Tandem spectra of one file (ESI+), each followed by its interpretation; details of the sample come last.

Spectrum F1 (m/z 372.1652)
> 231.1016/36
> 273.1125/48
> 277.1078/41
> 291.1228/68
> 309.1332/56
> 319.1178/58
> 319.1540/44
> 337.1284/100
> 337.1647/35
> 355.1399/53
Ion C17H26NO8+, likely [M+NH4]+ of C17H22O8; structure open. (p = 0.95). Eluted at 285 s.
Peaks:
  231.1016: C14H15O3+
  273.1125: C16H17O4+ (loss of CH9NO4)
  277.1078: C15H17O5+ (loss of C2H9NO3)
  291.1228: C16H19O5+ (loss of CH7NO3)
  309.1332: C16H21O6+ (loss of CH5NO2)
  319.1178: C17H19O6+ (loss of 2 H2O + NH3)
  337.1284: C17H21O7+ (loss of H2O + NH3)
  355.1399: C17H23O8+ (loss of NH3)

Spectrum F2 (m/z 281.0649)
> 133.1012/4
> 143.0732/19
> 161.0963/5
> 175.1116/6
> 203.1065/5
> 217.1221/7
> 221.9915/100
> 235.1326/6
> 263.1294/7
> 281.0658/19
Composition C13H18BrN2+; not identified further. (p = 0.99). Eluted at 332 s.
Peaks:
  133.1012: C10H13+
  143.0732: C10H9N+•
  221.9915: C10H9BrN+ (loss of C3H9N)
  281.0658: C13H18BrN2+ (precursor)
Candidates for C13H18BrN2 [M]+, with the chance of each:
  2-(5-bromo-1H-indol-3-yl)ethyl-trimethylazanium, C[N+](C)(C)CCc1c[nH]c2ccc(Br)cc12, p=0.07
  C[N+](C)(C)CCc1c[nH]c2cc(Br)ccc12 (in silico), p=0.06
  something else, p=0.87

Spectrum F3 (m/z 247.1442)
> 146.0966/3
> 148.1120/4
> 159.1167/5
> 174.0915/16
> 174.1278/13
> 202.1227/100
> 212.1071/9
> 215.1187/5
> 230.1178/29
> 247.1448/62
Composition C14H19N2O2+; not identified further. (p = 1.00). Eluted at 301 s.
Peaks:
  159.1167: C12H15+ (loss of C2H4N2O2)
  174.0915: C11H12NO+ (loss of C3H7NO)
  174.1278: C12H16N+ (loss of C2H3NO2)
  202.1227: C13H16NO+ (loss of CH3NO)
  212.1071: C14H14NO+ (loss of H2O + NH3)
  215.1187: C13H15N2O+ (loss of CH4O)
  230.1178: C14H16NO2+ (loss of NH3)
  247.1448: C14H19N2O2+ (precursor)

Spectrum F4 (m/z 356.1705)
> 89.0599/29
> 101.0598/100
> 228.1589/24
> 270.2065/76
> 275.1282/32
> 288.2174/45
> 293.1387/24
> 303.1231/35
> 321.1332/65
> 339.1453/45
Composition C17H26NO7+; not identified further. (p = 1.00). Eluted at 282 s.
Peaks:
  89.0599: C4H9O2+
  101.0598: C5H9O2+
  228.1589: C12H22NO3+
  275.1282: C16H19O4+ (loss of CH7NO3)
  293.1387: C16H21O5+ (loss of CH5NO2)
  303.1231: C17H19O5+ (loss of 2 H2O + NH3)
  321.1332: C17H21O6+ (loss of H2O + NH3)

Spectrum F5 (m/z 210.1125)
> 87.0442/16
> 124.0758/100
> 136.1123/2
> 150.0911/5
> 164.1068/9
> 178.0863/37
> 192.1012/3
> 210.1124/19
Ion C11H16NO3+, likely [M+H]+ of C11H15NO3; structure open. (p = 0.97). Eluted at 300 s.
Peaks:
  87.0442: C4H7O2+
  124.0758: C7H10NO+ (loss of C4H6O2)
  150.0911: C9H12NO+ (loss of C2H4O2)
  164.1068: C10H14NO+ (loss of CH2O2)
  178.0863: C10H12NO2+ (loss of CH4O)
  210.1124: C11H16NO3+ (precursor)

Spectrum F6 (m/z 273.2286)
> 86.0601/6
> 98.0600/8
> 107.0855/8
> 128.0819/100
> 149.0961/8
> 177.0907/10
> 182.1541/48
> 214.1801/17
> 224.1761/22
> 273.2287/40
Ion C13H29N4O2+, likely [M+H]+ of C13H28N4O2; structure open. (p = 0.91). Eluted at 328 s.
Peaks:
  86.0601: C4H8NO+
  98.0600: C5H8NO+
  107.0855: C8H11+
  128.0819: C5H10N3O+
  149.0961: C10H13O+
  182.1541: C11H20NO+ (loss of C2H9N3O)
  214.1801: C12H24NO2+ (loss of CH5N3)
  224.1761: C12H22N3O+ (loss of CH7NO)
  273.2287: C13H29N4O2+ (precursor)
Candidates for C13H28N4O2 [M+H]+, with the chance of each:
  3-carbamimidamido-N-(2-methoxyheptyl)-2-methylpropanamide, CCCCCC(CNC(=O)C(C)CNC(=N)N)OC, p=0.20
  CCCCCC(CNC(=O)C(C)CNC=NN)OC, p=0.17
  something else, p=0.63

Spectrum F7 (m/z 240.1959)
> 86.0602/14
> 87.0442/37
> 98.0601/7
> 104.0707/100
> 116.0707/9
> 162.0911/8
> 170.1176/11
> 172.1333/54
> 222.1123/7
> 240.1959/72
Ion C14H26NO2+, likely [M+H]+ of C14H25NO2; structure open. (p = 0.92). Eluted at 300 s.
Peaks:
  86.0602: C4H8NO+
  87.0442: C4H7O2+
  98.0601: C5H8NO+
  104.0707: C4H10NO2+
  116.0707: C5H10NO2+
  170.1176: C9H16NO2+ (loss of C5H10)
  172.1333: C9H18NO2+ (loss of C5H8)
  240.1959: C14H26NO2+ (precursor)
Candidates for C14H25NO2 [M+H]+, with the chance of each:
  CC(C)=CCN(CC=C(C)C)CCCC(=O)O (in silico), p=0.11
  something else, p=0.89

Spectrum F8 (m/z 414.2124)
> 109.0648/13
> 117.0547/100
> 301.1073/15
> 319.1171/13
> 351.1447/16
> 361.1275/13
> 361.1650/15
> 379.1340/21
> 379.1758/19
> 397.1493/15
Ion C20H32NO8+, likely [M+NH4]+ of C20H28O8; structure open. (p = 0.93). Eluted at 328 s.
Peaks:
  109.0648: C7H9O+
  117.0547: C5H9O3+
  301.1073: C17H17O5+
  319.1171: C17H19O6+ (loss of C3H13NO2)
  351.1447: C18H23O7+ (loss of C2H9NO)
  361.1650: C20H25O6+ (loss of 2 H2O + NH3)
  379.1758: C20H27O7+ (loss of H2O + NH3)

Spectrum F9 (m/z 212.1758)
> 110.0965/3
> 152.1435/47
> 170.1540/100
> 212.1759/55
Ion C11H22N3O+, likely [M+H]+ of C11H21N3O; structure open. (p = 0.82). Eluted at 334 s.
Peaks:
  152.1435: C10H18N+ (loss of CH4N2O)
  170.1540: C10H20NO+ (loss of CH2N2)
  212.1759: C11H22N3O+ (precursor)

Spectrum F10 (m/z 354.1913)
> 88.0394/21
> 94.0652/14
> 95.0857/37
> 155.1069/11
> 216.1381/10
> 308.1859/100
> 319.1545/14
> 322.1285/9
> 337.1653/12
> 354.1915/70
Composition C18H28NO6+; not identified further. Likely class: Carboxylic acids and derivatives. (p = 1.00). Eluted at 317 s.
Peaks:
  88.0394: C3H6NO2+
  94.0652: C6H8N+
  95.0857: C7H11+
  155.1069: C9H15O2+
  216.1381: C14H18NO+
  308.1859: C17H26NO4+ (loss of CH2O2)
  319.1545: C18H23O5+ (loss of H2O + NH3)
  337.1653: C18H25O6+ (loss of NH3)
  354.1915: C18H28NO6+ (precursor)

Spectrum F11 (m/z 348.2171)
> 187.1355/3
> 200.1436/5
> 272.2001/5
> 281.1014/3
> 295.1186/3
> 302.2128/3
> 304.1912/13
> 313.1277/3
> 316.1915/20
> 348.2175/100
Composition C20H30NO4+; not identified further. (p = 0.99). Eluted at 294 s.
Peaks:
  187.1355: C13H17N+•
  200.1436: C14H18N+
  304.1912: C18H26NO3+ (loss of C2H4O)
  316.1915: C19H26NO3+ (loss of CH4O)
  348.2175: C20H30NO4+ (precursor)

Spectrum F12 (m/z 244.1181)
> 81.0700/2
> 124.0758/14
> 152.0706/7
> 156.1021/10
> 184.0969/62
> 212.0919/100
Composition C11H18NO5+; not identified further. Likely class: Carboxylic acids and derivatives. (p = 1.00). Eluted at 286 s.
Peaks:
  124.0758: C7H10NO+
  152.0706: C8H10NO2+ (loss of C3H8O3)
  156.1021: C8H14NO2+ (loss of C3H4O3)
  184.0969: C9H14NO3+ (loss of C2H4O2)
  212.0919: C10H14NO4+ (loss of CH4O)

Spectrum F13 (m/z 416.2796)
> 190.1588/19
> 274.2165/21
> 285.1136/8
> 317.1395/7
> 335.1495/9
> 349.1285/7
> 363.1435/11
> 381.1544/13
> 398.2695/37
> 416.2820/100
Composition C25H38NO4+; not identified further. (p = 0.99). Eluted at 332 s.
Peaks:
  190.1588: C13H20N+
  274.2165: C18H28NO+
  398.2695: C25H36NO3+ (loss of H2O)
  416.2820: C25H38NO4+ (precursor)

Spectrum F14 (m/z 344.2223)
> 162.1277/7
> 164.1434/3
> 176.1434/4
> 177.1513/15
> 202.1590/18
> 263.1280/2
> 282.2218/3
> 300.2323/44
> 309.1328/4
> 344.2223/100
Composition C21H30NO3+; not identified further. (p = 0.94). Eluted at 311 s.
Peaks:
  162.1277: C11H16N+
  164.1434: C11H18N+
  176.1434: C12H18N+
  177.1513: C12H19N+•
  202.1590: C14H20N+
  282.2218: C20H28N+ (loss of CH2O3)
  300.2323: C20H30NO+ (loss of CO2)
  344.2223: C21H30NO3+ (precursor)

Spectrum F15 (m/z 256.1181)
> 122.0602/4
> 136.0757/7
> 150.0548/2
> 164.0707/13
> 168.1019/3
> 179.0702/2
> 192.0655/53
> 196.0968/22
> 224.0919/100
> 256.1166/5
Composition C12H18NO5+; not identified further. (p = 1.00). Eluted at 283 s.
Peaks:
  122.0602: C7H8NO+
  136.0757: C8H10NO+
  164.0707: C9H10NO2+ (loss of C3H8O3)
  192.0655: C10H10NO3+ (loss of C2H8O2)
  196.0968: C10H14NO3+ (loss of C2H4O2)
  224.0919: C11H14NO4+ (loss of CH4O)
  256.1166: C12H18NO5+ (precursor)

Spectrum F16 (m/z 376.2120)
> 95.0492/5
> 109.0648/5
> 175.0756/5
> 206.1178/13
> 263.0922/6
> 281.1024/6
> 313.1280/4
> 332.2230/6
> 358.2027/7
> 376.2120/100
Composition C21H30NO5+; not identified further. (p = 0.90). Eluted at 303 s.
Peaks:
  95.0492: C6H7O+
  109.0648: C7H9O+
  175.0756: C11H11O2+
  206.1178: C12H16NO2+
  263.0922: C14H15O5+
  332.2230: C20H30NO3+ (loss of CO2)
  376.2120: C21H30NO5+ (precursor)

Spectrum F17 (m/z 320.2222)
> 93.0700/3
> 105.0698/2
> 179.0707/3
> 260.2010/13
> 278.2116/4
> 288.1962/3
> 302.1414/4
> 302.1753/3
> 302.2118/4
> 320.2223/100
Composition C19H30NO3+; not identified further. (p = 0.98). Eluted at 284 s.
Peaks:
  93.0700: C7H9+
  105.0698: C8H9+
  179.0707: C10H11O3+
  260.2010: C17H26NO+ (loss of C2H4O2)
  278.2116: C17H28NO2+ (loss of C2H2O)
  288.1962: C18H26NO2+ (loss of CH4O)
  302.2118: C19H28NO2+ (loss of H2O)
  320.2223: C19H30NO3+ (precursor)

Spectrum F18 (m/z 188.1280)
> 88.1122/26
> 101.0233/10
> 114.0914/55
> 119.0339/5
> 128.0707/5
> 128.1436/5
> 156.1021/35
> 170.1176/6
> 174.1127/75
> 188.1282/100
Ion C9H18NO3+, likely [M+H]+ of C9H17NO3; structure open. (p = 0.93). Eluted at 329 s.
Peaks:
  88.1122: C5H14N+
  101.0233: C4H5O3+ (loss of C5H13N)
  114.0914: C6H12NO+ (loss of C3H6O2)
  128.0707: C6H10NO2+ (loss of C3H8O)
  156.1021: C8H14NO2+ (loss of CH4O)
  170.1176: C9H16NO2+ (loss of H2O)
  174.1127: C8H16NO3+ (loss of CH2)
  188.1282: C9H18NO3+ (precursor)
Candidates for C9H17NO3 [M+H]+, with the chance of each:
  methyl 3-(3-methylbutylamino)-3-oxopropanoate, COC(=O)CC(=O)NCCC(C)C, p=0.11
  something else, p=0.89

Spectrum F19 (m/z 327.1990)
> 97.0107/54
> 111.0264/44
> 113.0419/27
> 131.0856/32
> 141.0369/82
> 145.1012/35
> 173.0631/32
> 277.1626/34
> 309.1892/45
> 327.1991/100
Composition C18H31O3S+; not identified further. (p = 0.95). Eluted at 325 s.
Peaks:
  97.0107: C5H5S+
  111.0264: C6H7S+
  113.0419: C6H9S+
  131.0856: C10H11+
  141.0369: C7H9OS+
  145.1012: C11H13+
  173.0631: C8H13O2S+
  277.1626: C17H25OS+ (loss of CH6O2)
  309.1892: C18H29O2S+ (loss of H2O)
  327.1991: C18H31O3S+ (precursor)

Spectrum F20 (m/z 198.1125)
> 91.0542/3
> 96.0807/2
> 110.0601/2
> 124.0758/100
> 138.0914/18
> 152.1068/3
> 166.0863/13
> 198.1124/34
Ion C10H16NO3+, likely [M+H]+ of C10H15NO3; structure open. (p = 0.73). Eluted at 303 s.
Peaks:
  124.0758: C7H10NO+ (loss of C3H6O2)
  138.0914: C8H12NO+ (loss of C2H4O2)
  166.0863: C9H12NO2+ (loss of CH4O)
  198.1124: C10H16NO3+ (precursor)

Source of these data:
Source given for the study: environmental samples
Instrument: Q Exactive
Preparation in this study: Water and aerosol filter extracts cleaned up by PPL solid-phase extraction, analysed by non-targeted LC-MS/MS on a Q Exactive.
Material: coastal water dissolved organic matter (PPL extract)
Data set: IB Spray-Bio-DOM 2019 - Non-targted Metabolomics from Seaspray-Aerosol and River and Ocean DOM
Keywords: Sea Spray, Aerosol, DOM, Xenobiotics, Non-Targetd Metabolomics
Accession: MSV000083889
